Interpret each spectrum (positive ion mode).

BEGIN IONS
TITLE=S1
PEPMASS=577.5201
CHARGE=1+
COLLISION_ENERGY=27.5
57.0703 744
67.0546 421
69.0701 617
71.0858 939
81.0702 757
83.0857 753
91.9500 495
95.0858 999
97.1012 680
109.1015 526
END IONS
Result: Composition C37H69O4+; not identified further. Class: Glycerolipids. RT = 1331 s.
Peak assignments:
- 109.1015 = C8H13+
- 97.1012 = C7H13+
- 95.0858 = C7H11+
- 83.0857 = C6H11+
- 81.0702 = C6H9+
- 71.0858 = C5H11+
- 69.0701 = C5H9+
- 67.0546 = C5H7+
- 57.0703 = C4H9+

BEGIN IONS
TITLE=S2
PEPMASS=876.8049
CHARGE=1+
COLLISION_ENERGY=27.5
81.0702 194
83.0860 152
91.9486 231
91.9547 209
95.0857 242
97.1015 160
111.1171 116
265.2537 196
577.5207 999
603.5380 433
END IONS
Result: Level 3: TG 52:2 | C55H102O6 | [M+NH4]+. RT = 1433 s.
Peak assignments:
- 603.5380 = C39H71O4+
- 577.5207 = C37H69O4+
- 265.2537 = C18H33O+
- 111.1171 = C8H15+
- 97.1015 = C7H13+
- 95.0857 = C7H11+
- 83.0860 = C6H11+
- 81.0702 = C6H9+

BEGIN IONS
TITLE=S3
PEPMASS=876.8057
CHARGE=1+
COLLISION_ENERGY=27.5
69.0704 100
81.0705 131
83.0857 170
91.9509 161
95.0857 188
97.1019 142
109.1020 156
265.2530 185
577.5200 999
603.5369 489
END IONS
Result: triacylglycerol; TG 52:2; C55H102O6; [M+NH4]+. RT = 1412 s.
Peak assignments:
- 603.5369 = C39H71O4+
- 577.5200 = C37H69O4+
- 265.2530 = C18H33O+
- 109.1020 = C8H13+
- 97.1019 = C7H13+
- 95.0857 = C7H11+
- 83.0857 = C6H11+
- 81.0705 = C6H9+
- 69.0704 = C5H9+

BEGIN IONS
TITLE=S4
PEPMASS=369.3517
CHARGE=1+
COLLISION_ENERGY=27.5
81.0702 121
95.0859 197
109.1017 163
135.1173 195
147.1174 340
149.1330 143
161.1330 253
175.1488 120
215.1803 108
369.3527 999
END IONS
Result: Composition C27H45+; not identified further. Possibly formed in the source. RT = 1344 s.
Peak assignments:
- 369.3527 = C27H45+ (precursor)
- 215.1803 = C16H23+ loss of C11H22
- 175.1488 = C13H19+ loss of C14H26
- 161.1330 = C12H17+
- 149.1330 = C11H17+
- 147.1174 = C11H15+
- 135.1173 = C10H15+
- 109.1017 = C8H13+
- 95.0859 = C7H11+
- 81.0702 = C6H9+

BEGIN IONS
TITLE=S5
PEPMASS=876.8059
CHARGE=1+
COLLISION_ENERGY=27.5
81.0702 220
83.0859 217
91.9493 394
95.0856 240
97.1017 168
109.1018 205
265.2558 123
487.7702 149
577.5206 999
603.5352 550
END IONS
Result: [M+NH4]+ of TG 52:2, C55H102O6 (rule-based lipid annotation). Sum composition; the individual chains are not resolved. RT = 1391 s.
Peak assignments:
- 603.5352 = C39H71O4+
- 577.5206 = C37H69O4+
- 265.2558 = C18H33O+
- 109.1018 = C8H13+
- 97.1017 = C7H13+
- 95.0856 = C7H11+
- 83.0859 = C6H11+
- 81.0702 = C6H9+

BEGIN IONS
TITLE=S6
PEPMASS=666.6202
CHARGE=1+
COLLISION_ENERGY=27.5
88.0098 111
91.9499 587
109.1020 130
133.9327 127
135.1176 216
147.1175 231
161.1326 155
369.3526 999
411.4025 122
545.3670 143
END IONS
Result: [M+NH4]+ of CE 18:2, C45H76O2 (rule-based lipid annotation). RT = 1345 s.
Peak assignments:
- 411.4025 = C30H51+
- 369.3526 = C27H45+
- 161.1326 = C12H17+
- 147.1175 = C11H15+
- 135.1176 = C10H15+
- 109.1020 = C8H13+

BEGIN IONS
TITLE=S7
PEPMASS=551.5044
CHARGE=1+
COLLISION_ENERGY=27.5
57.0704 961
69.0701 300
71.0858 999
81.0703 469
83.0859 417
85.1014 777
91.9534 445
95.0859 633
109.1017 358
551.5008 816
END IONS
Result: Composition C35H67O4+; not identified further. RT = 1333 s.
Peak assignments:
- 551.5008 = C35H67O4+ (precursor)
- 109.1017 = C8H13+
- 95.0859 = C7H11+
- 85.1014 = C6H13+
- 83.0859 = C6H11+
- 81.0703 = C6H9+
- 71.0858 = C5H11+
- 69.0701 = C5H9+
- 57.0704 = C4H9+

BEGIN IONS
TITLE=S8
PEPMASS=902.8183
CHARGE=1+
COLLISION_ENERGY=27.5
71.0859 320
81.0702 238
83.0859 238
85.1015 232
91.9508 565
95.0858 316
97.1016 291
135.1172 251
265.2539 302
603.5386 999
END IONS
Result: triacylglycerol; TG 54:3; C57H104O6; [M+NH4]+. RT = 1327 s.
Peak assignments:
- 603.5386 = C39H71O4+
- 265.2539 = C18H33O+
- 135.1172 = C10H15+
- 97.1016 = C7H13+
- 95.0858 = C7H11+
- 85.1015 = C6H13+
- 83.0859 = C6H11+
- 81.0702 = C6H9+
- 71.0859 = C5H11+

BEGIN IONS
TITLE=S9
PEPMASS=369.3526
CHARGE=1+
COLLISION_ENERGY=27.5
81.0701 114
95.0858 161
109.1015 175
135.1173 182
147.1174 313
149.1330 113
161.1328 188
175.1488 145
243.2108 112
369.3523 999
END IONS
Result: Composition C27H45+; not identified further. RT = 1432 s.
Peak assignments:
- 369.3523 = C27H45+ (precursor)
- 243.2108 = C18H27+ loss of C9H18
- 175.1488 = C13H19+ loss of C14H26
- 161.1328 = C12H17+
- 149.1330 = C11H17+
- 147.1174 = C11H15+
- 135.1173 = C10H15+
- 109.1015 = C8H13+
- 95.0858 = C7H11+
- 81.0701 = C6H9+

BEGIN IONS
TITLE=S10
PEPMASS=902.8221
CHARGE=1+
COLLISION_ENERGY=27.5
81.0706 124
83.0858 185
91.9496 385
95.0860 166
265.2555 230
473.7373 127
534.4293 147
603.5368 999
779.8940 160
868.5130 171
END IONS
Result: triacylglycerol; TG 54:3; C57H104O6; [M+NH4]+. RT = 1418 s.
Peak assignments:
- 603.5368 = C39H71O4+
- 265.2555 = C18H33O+
- 95.0860 = C7H11+
- 83.0858 = C6H11+
- 81.0706 = C6H9+

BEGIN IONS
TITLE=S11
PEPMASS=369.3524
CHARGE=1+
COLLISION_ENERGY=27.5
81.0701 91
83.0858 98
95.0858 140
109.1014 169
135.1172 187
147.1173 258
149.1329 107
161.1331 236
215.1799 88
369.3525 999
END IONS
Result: Composition C27H45+; not identified further. Class: Steroids and steroid derivatives. RT = 1453 s.
Peak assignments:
- 369.3525 = C27H45+ (precursor)
- 215.1799 = C16H23+ loss of C11H22
- 161.1331 = C12H17+
- 149.1329 = C11H17+
- 147.1173 = C11H15+
- 135.1172 = C10H15+
- 109.1014 = C8H13+
- 95.0858 = C7H11+
- 83.0858 = C6H11+
- 81.0701 = C6H9+

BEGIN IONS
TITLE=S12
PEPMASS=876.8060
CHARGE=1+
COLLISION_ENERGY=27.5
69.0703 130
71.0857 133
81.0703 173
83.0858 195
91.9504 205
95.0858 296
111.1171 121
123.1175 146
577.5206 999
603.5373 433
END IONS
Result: Lipid: TG 52:2 (C55H102O6, [M+NH4]+). Only the total of carbons and double bonds is known. RT = 1347 s.
Peak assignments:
- 603.5373 = C39H71O4+
- 577.5206 = C37H69O4+
- 123.1175 = C9H15+
- 111.1171 = C8H15+
- 95.0858 = C7H11+
- 83.0858 = C6H11+
- 81.0703 = C6H9+
- 71.0857 = C5H11+
- 69.0703 = C5H9+

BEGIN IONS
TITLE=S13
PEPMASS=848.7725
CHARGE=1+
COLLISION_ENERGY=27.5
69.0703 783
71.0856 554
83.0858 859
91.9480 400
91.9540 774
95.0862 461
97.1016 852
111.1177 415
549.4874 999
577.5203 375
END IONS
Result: Level 3: TG 50:2 | C53H98O6 | [M+NH4]+. RT = 1331 s.
Peak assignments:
- 577.5203 = C37H69O4+
- 549.4874 = C35H65O4+
- 111.1177 = C8H15+
- 97.1016 = C7H13+
- 95.0862 = C7H11+
- 83.0858 = C6H11+
- 71.0856 = C5H11+
- 69.0703 = C5H9+

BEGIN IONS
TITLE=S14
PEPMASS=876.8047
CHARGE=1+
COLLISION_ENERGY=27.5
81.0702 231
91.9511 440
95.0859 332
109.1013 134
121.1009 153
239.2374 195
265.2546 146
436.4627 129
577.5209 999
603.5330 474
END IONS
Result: [M+NH4]+ of TG 52:2, C55H102O6 (rule-based lipid annotation). RT = 1455 s.
Peak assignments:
- 603.5330 = C39H71O4+
- 577.5209 = C37H69O4+
- 265.2546 = C18H33O+
- 239.2374 = C16H31O+
- 121.1009 = C9H13+
- 109.1013 = C8H13+
- 95.0859 = C7H11+
- 81.0702 = C6H9+

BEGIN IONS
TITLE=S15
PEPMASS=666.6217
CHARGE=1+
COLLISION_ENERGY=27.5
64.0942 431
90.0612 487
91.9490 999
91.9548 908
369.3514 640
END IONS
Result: CE 18:2, C45H76O2, [M+NH4]+; cholesteryl ester by its class-specific fragments. RT = 1367 s.
Peak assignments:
- 369.3514 = C27H45+

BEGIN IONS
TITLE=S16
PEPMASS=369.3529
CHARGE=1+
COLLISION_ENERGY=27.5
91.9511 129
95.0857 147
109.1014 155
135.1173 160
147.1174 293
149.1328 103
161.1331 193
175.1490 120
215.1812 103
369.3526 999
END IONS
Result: Composition C27H45+; not identified further. RT = 1387 s.
Peak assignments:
- 369.3526 = C27H45+ (precursor)
- 215.1812 = C16H23+ loss of C11H22
- 175.1490 = C13H19+ loss of C14H26
- 161.1331 = C12H17+
- 149.1328 = C11H17+
- 147.1174 = C11H15+
- 135.1173 = C10H15+
- 109.1014 = C8H13+
- 95.0857 = C7H11+

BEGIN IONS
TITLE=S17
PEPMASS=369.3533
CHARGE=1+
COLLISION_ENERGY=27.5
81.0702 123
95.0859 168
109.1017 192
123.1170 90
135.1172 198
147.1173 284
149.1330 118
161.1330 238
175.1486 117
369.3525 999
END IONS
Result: Composition C27H45+; not identified further. RT = 1366 s.
Peak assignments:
- 369.3525 = C27H45+ (precursor)
- 175.1486 = C13H19+ loss of C14H26
- 161.1330 = C12H17+
- 149.1330 = C11H17+
- 147.1173 = C11H15+
- 135.1172 = C10H15+
- 123.1170 = C9H15+
- 109.1017 = C8H13+
- 95.0859 = C7H11+
- 81.0702 = C6H9+

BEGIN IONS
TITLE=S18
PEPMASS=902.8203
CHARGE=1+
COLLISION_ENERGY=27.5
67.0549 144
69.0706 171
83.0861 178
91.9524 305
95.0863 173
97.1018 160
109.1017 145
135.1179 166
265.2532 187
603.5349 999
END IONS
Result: Lipid: TG 54:3 (C57H104O6, [M+NH4]+). RT = 1350 s.
Peak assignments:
- 603.5349 = C39H71O4+
- 265.2532 = C18H33O+
- 135.1179 = C10H15+
- 109.1017 = C8H13+
- 97.1018 = C7H13+
- 95.0863 = C7H11+
- 83.0861 = C6H11+
- 69.0706 = C5H9+
- 67.0549 = C5H7+

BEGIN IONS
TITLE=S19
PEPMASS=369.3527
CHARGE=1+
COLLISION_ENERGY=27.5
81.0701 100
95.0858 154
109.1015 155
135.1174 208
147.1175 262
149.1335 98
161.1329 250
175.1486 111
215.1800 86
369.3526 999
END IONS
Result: Composition C27H45+; not identified further. RT = 1409 s.
Peak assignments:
- 369.3526 = C27H45+ (precursor)
- 215.1800 = C16H23+ loss of C11H22
- 175.1486 = C13H19+ loss of C14H26
- 161.1329 = C12H17+
- 149.1335 = C11H17+
- 147.1175 = C11H15+
- 135.1174 = C10H15+
- 109.1015 = C8H13+
- 95.0858 = C7H11+
- 81.0701 = C6H9+

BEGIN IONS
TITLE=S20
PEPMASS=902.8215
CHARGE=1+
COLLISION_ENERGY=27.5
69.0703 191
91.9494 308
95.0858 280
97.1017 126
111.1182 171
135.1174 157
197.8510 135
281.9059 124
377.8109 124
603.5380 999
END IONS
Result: [M+NH4]+ of TG 54:3, C57H104O6 (rule-based lipid annotation). RT = 1441 s.
Peak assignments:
- 603.5380 = C39H71O4+
- 135.1174 = C10H15+
- 111.1182 = C8H15+
- 97.1017 = C7H13+
- 95.0858 = C7H11+
- 69.0703 = C5H9+

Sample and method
Organism or sample type: Mus musculus
MS platform: Thermo Q Exactive Orbitrap
Study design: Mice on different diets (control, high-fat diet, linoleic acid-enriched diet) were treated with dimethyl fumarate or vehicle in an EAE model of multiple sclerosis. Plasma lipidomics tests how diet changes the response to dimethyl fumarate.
Sample: medium: linoleic acid-enriched diet; treatment: vehicle; material: blood plasma; sample source: Plasma
Project: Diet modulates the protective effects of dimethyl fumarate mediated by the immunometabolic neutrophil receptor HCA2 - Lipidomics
